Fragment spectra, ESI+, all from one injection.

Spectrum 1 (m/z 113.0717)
strong (>30%): 86.059 [C4H8NO+] 110.013 113.071 [C5H9N2O+ (precursor)]
medium (5-30%): 97.988
-> Composition C5H9N2O+; not identified further. (p = 0.99). RT = 0.9 min

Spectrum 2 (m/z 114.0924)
strong (>30%): 114.092 [C6H12NO+ (precursor)]
medium (5-30%): 86.059 [C4H8NO+]
weak (<5%): 97.063 97.991 112.103
-> Likely formula C6H11NO ([M+H]+, ion C6H12NO+). (p = 0.95). RT = 1.3 min.
Ranked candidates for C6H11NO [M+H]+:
1-Ethyl-2-pyrrolidinone, CCN1CCCC1=O 21%
ethyl 2-methylprop-2-enimidate, C=C(C)C(=N)OCC 3%
something else 76%

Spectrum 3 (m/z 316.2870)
strong (>30%): 280.262 [C18H34NO+] 298.275 [C18H36NO2+]
medium (5-30%): 113.080 123.118 [C9H15+] 149.064 165.125 187.773 196.905 197.191 [C13H25O+] 232.950 238.249 245.225 [C18H29+] 246.220 [C17H28N+] 250.252 [C17H32N+] 251.251 260.237 263.270 273.909 278.249 279.252 281.263 299.283
-> Composition C18H38NO3+; not identified further. (p = 0.99). RT = 4.9 min.
Ranked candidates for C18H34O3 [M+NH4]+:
FA 18:1+1O, CCCCCCCCC1OC1CCCCCCCC(=O)O 13%
something else 87%

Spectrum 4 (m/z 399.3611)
strong (>30%): 296.296 [C19H38NO+]
medium (5-30%): 144.934 289.163 297.297 298.298 357.143 358.152 359.177 396.178 399.365
weak (<5%): 83.118 235.123 242.158 266.138 287.102 296.232 348.169 352.331 354.211 355.151 395.051 397.177
-> Likely formula C23H46N2O3 ([M+H]+, ion C23H47N2O3+). (p = 0.98). RT = 5.9 min.
Ranked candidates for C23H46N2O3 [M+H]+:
pendecamaine, CCCCCCCCCCCCCCCC(=O)NCCC[N+](C)(C)CC(=O)[O-] 50%
something else 50%

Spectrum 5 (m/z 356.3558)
strong (>30%): 338.340 [C22H44NO+]
medium (5-30%): 121.904 132.096 135.112 142.131 155.142 [C10H19O+] 164.007 167.140 179.175 241.143 254.245 265.300 303.302 321.311 321.337 322.311 [C21H40NO+] 324.195 331.304 332.306 339.349 354.284 354.371
-> Composition C22H46NO2+; not identified further. (p = 0.96). RT = 7.2 min

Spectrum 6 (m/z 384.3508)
strong (>30%): 338.342 [C22H44NO+]
medium (5-30%): 97.102 [C7H13+] 303.306 [C22H39+] 321.314 [C22H41O+] 339.346 340.348
weak (<5%): 95.085 100.076 111.081 114.090 121.102 125.131 135.116 [C10H15+] 139.113 149.132 [C11H17+] 163.147 165.168 177.164 184.170 [C11H22NO+] 212.200 296.327 304.307
-> Likely formula C23H45NO3 ([M+H]+, ion C23H46NO3+). (p = 0.99). RT = 7.9 min

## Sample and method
Organism or sample type: Homo sapiens
Acquired on: maXis
Run details: material: hand skin swab; extract: ethanol-water (1:1); method: C18 reverse phase, ESI positive, maXis; clinical group: healthy
Study: Trace detection of skin molecules on objects Volunteers 1-11 MS/MS Data
Keywords: proteomics
